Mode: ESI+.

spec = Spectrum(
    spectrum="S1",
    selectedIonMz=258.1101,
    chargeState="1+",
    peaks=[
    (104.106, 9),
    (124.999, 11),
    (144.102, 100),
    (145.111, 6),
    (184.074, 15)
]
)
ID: Ion formula C8H21NO6P+; adduct and structure open. tR 0.3 min.
Peak formulas, by exact mass: 104.106 C5H14NO+; 124.999 C2H6O4P+; 144.102 C7H14NO2+; 184.074 C5H15NO4P+ loss of C3H6O2

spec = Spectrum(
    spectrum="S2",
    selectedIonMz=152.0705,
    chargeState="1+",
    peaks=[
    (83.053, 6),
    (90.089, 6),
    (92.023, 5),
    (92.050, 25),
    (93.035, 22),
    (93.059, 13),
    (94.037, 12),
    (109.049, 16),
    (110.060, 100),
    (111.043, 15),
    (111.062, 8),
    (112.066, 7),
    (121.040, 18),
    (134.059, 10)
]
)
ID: Acetaminophen, CC(=O)Nc1ccc(O)cc1; C8H9NO2, [M+H]+. No standard was run. tR 0.7 min.
Structure candidates for C8H9NO2 [M+H]+, most likely first: Acetaminophen, CC(=O)Nc1ccc(O)cc1 94%; none of these 6%
Peak formulas, by exact mass: 92.050 C6H6N+ loss of C2H4O2; 93.035 C6H5O+ (*c1ccc(O)cc1); 110.060 C6H8NO+ loss of C2H2O; 111.043 C6H7O2+ loss of C2H3N; 134.059 C8H8NO+ loss of H2O

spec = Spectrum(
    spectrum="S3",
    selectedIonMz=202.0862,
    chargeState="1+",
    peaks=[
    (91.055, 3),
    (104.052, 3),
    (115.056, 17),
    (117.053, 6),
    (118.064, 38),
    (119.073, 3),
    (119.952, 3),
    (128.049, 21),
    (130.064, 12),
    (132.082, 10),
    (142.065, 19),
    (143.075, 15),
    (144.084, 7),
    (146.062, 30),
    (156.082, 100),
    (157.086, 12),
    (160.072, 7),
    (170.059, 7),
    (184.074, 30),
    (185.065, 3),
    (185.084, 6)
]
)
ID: Best formula C12H11NO2 as [M+H]+; not identified further. tR 0.9 min.
Peak formulas, by exact mass: 115.056 C9H7+ loss of C3H5NO2; 118.064 C8H8N+ loss of C4H4O2; 128.049 C9H6N+ loss of C3H6O2; 130.064 C9H8N+ loss of C3H4O2; 132.082 C9H10N+ loss of C3H2O2; 142.065 C10H8N+ loss of C2H4O2; 156.082 C11H10N+ loss of CH2O2; 170.059 C11H8NO+ loss of CH4O; 184.074 C12H10NO+ loss of H2O

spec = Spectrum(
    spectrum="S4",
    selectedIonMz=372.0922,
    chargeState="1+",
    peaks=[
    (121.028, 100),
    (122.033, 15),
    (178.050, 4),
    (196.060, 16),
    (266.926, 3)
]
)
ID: Ion C15H18NO10+, likely [M+H]+ of C15H17NO10; structure open. tR 1.0 min.
Structure candidates for C15H17NO10 [M+H]+, most likely first: O=C(O)CNC(=O)c1ccccc1OC1OC(C(=O)O)C(O)C(O)C1O 18%; O=C(O)CNC(=O)c1ccc(OC2OC(C(=O)O)C(O)C(O)C2O)cc1 (in silico) 14%; salicyluric beta-glucuronide, O=C(CNC(=O)c1ccccc1O)OC1OC(C(=O)O)C(O)C(O)C1O 11%; O=C(O)CNC(=O)c1cccc(OC2OC(C(=O)O)C(O)C(O)C2O)c1 3%; none of these 54%
Peak formulas, by exact mass: 121.028 C7H5O2+; 196.060 C9H10NO4+

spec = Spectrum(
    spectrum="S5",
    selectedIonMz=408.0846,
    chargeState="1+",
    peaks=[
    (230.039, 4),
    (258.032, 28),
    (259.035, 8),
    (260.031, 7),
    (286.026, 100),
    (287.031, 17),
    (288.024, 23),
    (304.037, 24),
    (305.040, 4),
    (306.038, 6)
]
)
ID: Ion C19H19ClNO7+, likely [M+H]+ of C19H18ClNO7; structure open. tR 3.8 min.
Structure candidates for C19H18ClNO7 [M+H]+, most likely first: CCOC(=O)c1c(COCC(=O)O)nc(C)c(C(=O)O)c1-c1ccccc1Cl 49%; CCOC(=O)c1c(C)nc(CO)c(C(=O)OCC(=O)O)c1-c1ccccc1Cl (in silico) 3%; none of these 48%
Peak formulas, by exact mass: 230.039 C13H9ClNO+; 258.032 C14H9ClNO2+; 260.031 C10H11ClNO5+; 286.026 C15H9ClNO3+; 304.037 C15H11ClNO4+; 306.038 C11H13ClNO7+

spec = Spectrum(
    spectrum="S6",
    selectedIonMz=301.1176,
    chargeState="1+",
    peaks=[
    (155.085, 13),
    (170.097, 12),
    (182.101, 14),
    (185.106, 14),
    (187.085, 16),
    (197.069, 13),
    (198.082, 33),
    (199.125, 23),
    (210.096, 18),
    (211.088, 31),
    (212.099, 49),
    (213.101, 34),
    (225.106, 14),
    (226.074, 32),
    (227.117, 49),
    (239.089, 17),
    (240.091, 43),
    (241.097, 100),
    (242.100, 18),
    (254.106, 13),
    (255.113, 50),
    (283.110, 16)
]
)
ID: Ion C16H17N2O4+, likely [M+H]+ of C16H16N2O4; structure open. tR 3.9 min.
Peak formulas, by exact mass: 155.085 C12H11+; 170.097 C12H12N+; 185.106 C12H13N2+; 187.085 C11H11N2O+; 199.125 C13H15N2+; 211.088 C13H11N2O+ loss of C3H6O3; 213.101 C13H13N2O+ loss of C3H4O3; 227.117 C14H15N2O+ loss of C2H2O3; 241.097 C14H13N2O2+ loss of C2H4O2; 255.113 C15H15N2O2+ loss of CH2O2; 283.110 C16H15N2O3+ loss of H2O

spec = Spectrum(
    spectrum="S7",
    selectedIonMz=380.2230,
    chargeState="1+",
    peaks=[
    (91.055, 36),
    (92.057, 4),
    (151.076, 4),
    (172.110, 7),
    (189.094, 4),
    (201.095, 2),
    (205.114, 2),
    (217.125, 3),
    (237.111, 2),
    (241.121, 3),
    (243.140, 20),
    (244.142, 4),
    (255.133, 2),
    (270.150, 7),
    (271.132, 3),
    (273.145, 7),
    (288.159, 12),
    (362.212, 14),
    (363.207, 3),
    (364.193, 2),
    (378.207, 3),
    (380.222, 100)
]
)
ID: Formula C24H29NO3, ion [M+H]+. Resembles donepezil (COc1cc2c(cc1OC)C(=O)C(CC1CCN(Cc3ccccc3)CC1)C2) but not peak for peak; possibly an isomer. tR 4.0 min.
Peak formulas, by exact mass: 91.055 C7H7+; 151.076 C9H11O2+; 241.121 C16H17O2+; 243.140 C16H19O2+; 270.150 C17H20NO2+; 271.132 C17H19O3+; 288.159 C17H22NO3+ loss of C7H8; 362.212 C24H28NO2+ loss of H2O; 364.193 C23H26NO3+ loss of CH4; 380.222 C24H30NO3+ precursor

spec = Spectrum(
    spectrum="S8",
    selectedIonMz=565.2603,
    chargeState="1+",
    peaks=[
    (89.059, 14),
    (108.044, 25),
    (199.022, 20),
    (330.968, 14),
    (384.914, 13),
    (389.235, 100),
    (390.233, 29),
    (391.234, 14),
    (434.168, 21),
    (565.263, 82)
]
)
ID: Ion C27H42NaO11+, likely [M+Na]+ of C27H42O11; structure open. Likely class: Steroids and steroid derivatives. tR 4.1 min.
Structure candidates for C27H42O11 [M+Na]+, most likely first: Cortolone-3-glucuronide, CC12CC(OC3OC(C(=O)O)C(O)C(O)C3O)CCC1CCC1C2C(=O)CC2(C)C1CCC2(O)C(O)CO 21%; CC12CCC(O)CC1CCC1C2C(O)CC2(C)C1CCC2(O)C(=O)COC1OC(C(=O)O)C(O)C(O)C1O 11%; CC12CCC(OC3OC(C(=O)O)C(O)C(O)C3O)CC1CCC1C2C(O)CC2(C)C1CCC2(O)C(=O)CO 8%; CC12CC(=O)C(OC3OC(C(=O)O)C(O)C(O)C3O)CC1CCC1C2C(O)CC2(C)C1CCC2(O)CCO 5%; none of these 55%
Peak formulas, by exact mass: 89.059 C4H9O2+; 565.263 C27H42NaO11+ precursor

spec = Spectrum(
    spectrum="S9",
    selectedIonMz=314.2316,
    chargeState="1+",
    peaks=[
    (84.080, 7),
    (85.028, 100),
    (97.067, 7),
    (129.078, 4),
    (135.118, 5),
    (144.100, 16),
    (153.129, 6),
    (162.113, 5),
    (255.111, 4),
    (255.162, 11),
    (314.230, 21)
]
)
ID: Ion formula C17H32NO4+; adduct and structure open. Likely class: Fatty Acyls. tR 4.6 min.
Peak formulas, by exact mass: 84.080 C5H10N+; 85.028 C4H5O2+; 97.067 C6H9O+; 135.118 C10H15+; 153.129 C10H17O+; 162.113 C7H16NO3+; 255.162 C14H23O4+ loss of C3H9N; 314.230 C17H32NO4+ precursor

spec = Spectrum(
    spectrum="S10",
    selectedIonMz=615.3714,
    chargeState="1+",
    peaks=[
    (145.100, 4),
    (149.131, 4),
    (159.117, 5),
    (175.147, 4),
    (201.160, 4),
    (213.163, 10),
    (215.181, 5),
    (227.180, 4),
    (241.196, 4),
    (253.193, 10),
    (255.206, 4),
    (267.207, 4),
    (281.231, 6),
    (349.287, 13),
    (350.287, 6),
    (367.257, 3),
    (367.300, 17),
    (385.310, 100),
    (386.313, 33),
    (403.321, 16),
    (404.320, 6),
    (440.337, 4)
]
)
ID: Ion C32H55O11+, likely [M+H]+ of C32H54O11; structure open. Likely class: Steroids and steroid derivatives. tR 4.7 min.
Peak formulas, by exact mass: 159.117 C12H15+; 213.163 C16H21+; 215.181 C16H23+; 227.180 C17H23+; 253.193 C19H25+; 385.310 C26H41O2+; 403.321 C26H43O3+

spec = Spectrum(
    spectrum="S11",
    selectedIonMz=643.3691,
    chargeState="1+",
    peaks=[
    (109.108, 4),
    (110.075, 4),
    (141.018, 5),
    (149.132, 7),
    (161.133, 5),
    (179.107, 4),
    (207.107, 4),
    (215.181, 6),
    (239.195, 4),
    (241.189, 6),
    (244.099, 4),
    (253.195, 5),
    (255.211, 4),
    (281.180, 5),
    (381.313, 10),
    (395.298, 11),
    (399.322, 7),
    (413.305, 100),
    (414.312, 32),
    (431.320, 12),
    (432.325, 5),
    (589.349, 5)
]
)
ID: Ion C33H55O12+, likely [M+H]+ of C33H54O12; structure open. tR 4.9 min.
Peak formulas, by exact mass: 141.018 C6H5O4+; 149.132 C11H17+; 161.133 C12H17+; 179.107 C11H15O2+; 215.181 C16H23+; 253.195 C19H25+; 255.211 C19H27+; 381.313 C27H41O+; 395.298 C20H43O7+; 399.322 C27H43O2+; 413.305 C27H41O3+; 431.320 C27H43O4+

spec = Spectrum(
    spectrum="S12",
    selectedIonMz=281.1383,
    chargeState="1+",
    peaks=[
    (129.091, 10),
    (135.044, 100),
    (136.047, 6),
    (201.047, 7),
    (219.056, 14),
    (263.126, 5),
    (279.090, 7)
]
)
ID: Ion C15H21O5+, likely [M+H]+ of C15H20O5; structure open. tR 5.0 min.
Structure candidates for C15H20O5 [M+H]+, most likely first: 3-(4-carboxy-4-methylpentoxy)-4-methylbenzoic acid, Cc1ccc(C(=O)O)cc1OCCCC(C)(C)C(=O)O 13%; none of these 87%
Peak formulas, by exact mass: 129.091 C7H13O2+; 135.044 C8H7O2+; 263.126 C15H19O4+ loss of H2O

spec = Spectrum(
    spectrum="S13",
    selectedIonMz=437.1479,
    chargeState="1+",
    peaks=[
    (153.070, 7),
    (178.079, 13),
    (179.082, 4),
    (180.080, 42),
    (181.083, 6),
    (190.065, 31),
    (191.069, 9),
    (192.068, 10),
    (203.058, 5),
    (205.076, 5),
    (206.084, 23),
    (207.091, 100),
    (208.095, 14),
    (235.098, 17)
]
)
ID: [M+H]+, C22H21ClN6O2, CCCCc1nc(Cl)c(C(=O)O)n1Cc1ccc(-c2ccccc2-c2nn[nH]n2)cc1, Losartan carboxylic acid [level 2]. tR 5.1 min.

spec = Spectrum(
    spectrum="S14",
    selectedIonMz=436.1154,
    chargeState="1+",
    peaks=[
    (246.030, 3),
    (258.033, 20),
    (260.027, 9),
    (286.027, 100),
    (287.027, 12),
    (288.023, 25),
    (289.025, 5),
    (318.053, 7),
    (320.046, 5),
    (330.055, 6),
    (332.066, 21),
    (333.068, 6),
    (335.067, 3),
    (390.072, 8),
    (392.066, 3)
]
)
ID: Ion C21H23ClNO7+, likely [M+H]+ of C21H22ClNO7; structure open. tR 5.6 min.
Structure candidates for C21H22ClNO7 [M+H]+, most likely first: CCOC(=O)c1c(COCC(=O)OC)nc(C)c(C(=O)OC)c1-c1ccccc1Cl (in silico) 20%; none of these 80%
Peak formulas, by exact mass: 258.033 C14H9ClNO2+; 286.027 C15H9ClNO3+; 318.053 C16H13ClNO4+; 320.046 C19H11ClNO2+; 330.055 C17H13ClNO4+; 390.072 C19H17ClNO6+ loss of C2H6O

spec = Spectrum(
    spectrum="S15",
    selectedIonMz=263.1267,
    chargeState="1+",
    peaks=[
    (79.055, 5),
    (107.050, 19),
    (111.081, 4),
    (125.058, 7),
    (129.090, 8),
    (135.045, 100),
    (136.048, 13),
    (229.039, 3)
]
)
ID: Ion formula C15H19O4+; adduct and structure open. tR 5.9 min.
Peak formulas, by exact mass: 79.055 C6H7+; 107.050 C7H7O+; 129.090 C7H13O2+; 135.045 C8H7O2+

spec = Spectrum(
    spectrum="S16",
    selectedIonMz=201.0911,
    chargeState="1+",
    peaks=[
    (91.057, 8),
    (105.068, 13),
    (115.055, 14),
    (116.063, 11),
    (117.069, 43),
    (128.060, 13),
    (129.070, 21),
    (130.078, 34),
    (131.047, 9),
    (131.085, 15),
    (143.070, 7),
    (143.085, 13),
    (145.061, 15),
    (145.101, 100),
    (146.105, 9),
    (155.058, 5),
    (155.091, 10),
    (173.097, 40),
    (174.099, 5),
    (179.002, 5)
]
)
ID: Ion formula C13H13O2+; adduct and structure open. tR 6.0 min.
Peak formulas, by exact mass: 115.055 C9H7+ loss of C4H6O2; 117.069 C9H9+ loss of C4H4O2; 129.070 C10H9+ loss of C3H4O2; 131.047 C9H7O+ loss of C4H6O; 131.085 C10H11+ loss of C3H2O2; 143.085 C11H11+ loss of C2H2O2; 145.101 C11H13+ loss of C2O2; 173.097 C12H13O+ loss of CO

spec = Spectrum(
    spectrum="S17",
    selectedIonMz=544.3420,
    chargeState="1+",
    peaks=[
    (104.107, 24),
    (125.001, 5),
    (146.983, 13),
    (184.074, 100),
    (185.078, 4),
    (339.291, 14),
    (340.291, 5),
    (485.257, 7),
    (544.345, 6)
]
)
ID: Ion formula C26H52NNaO7P+; adduct and structure open. tR 6.7 min.
Peak formulas, by exact mass: 104.107 C5H14NO+

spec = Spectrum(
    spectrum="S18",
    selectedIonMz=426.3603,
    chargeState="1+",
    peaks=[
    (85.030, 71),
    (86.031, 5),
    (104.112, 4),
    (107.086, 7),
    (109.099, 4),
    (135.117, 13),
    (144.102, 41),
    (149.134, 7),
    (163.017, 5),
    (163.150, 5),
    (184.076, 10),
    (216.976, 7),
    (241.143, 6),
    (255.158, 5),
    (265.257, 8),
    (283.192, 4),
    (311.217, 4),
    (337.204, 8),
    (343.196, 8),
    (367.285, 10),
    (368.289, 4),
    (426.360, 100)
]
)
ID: Ion formula C25H48NO4+; adduct and structure open. tR 6.9 min.
Peak formulas, by exact mass: 85.030 C4H5O2+; 107.086 C8H11+; 135.117 C10H15+; 144.102 C7H14NO2+; 149.134 C11H17+; 163.150 C12H19+; 241.143 C13H21O4+; 255.158 C14H23O4+; 283.192 C16H27O4+; 367.285 C22H39O4+ loss of C3H9N; 426.360 C25H48NO4+ precursor

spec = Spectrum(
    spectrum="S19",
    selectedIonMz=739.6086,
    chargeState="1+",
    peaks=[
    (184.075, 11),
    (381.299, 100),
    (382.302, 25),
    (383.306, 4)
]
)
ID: Ion formula C42H84NaO8+; adduct and structure open. tR 8.5 min.

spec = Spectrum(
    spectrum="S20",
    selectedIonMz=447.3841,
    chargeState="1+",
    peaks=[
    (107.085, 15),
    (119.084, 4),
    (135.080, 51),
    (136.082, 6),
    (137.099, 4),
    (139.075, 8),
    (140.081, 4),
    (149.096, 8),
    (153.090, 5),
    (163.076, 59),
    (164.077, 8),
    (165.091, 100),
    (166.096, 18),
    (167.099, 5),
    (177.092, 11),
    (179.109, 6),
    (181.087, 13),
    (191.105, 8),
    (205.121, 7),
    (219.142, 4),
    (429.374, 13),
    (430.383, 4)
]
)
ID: Ion formula C29H51O3+; adduct and structure open. Likely class: Prenol lipids. tR 10.1 min.
Peak formulas, by exact mass: 107.085 C8H11+; 119.084 C9H11+; 135.080 C9H11O+; 139.075 C8H11O2+; 149.096 C10H13O+; 153.090 C9H13O2+; 163.076 C10H11O2+; 165.091 C10H13O2+; 177.092 C11H13O2+; 179.109 C11H15O2+; 181.087 C10H13O3+; 191.105 C12H15O2+; 205.121 C13H17O2+; 429.374 C29H49O2+ loss of H2O

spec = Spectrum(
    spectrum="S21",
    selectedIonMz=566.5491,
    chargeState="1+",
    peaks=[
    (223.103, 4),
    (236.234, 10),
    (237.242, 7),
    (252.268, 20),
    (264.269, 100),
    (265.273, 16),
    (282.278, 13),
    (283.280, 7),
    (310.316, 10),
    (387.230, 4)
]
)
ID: Cer 18:1;O2/18:0, C36H71NO3, [M+H]+; ceramide by its class-specific fragments. tR 11.1 min.
Peak formulas, by exact mass: 252.268 C17H34N+; 264.269 C18H34N+; 282.278 C18H36NO+

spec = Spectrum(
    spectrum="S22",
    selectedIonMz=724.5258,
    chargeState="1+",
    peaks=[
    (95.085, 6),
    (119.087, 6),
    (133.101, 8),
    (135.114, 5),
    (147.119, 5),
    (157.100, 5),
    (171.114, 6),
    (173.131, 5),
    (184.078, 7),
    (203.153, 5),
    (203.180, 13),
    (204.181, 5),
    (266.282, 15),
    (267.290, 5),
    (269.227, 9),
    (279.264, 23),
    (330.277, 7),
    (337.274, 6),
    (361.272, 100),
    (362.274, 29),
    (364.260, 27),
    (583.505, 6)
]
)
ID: Ion formula C41H75NO7P+; adduct and structure open. tR 12.1 min.
Peak formulas, by exact mass: 95.085 C7H11+; 119.087 C9H11+; 133.101 C10H13+; 157.100 C12H13+; 173.131 C13H17+; 184.078 C12H10NO+; 203.180 C15H23+; 266.282 C18H36N+; 269.227 C20H29+; 337.274 C21H37O3+; 361.272 C23H37O3+; 583.505 C39H67O3+

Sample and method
Sample origin: Homo sapiens
Instrument: maXis
Material: plasma
Project: S aureus infection biomarkers
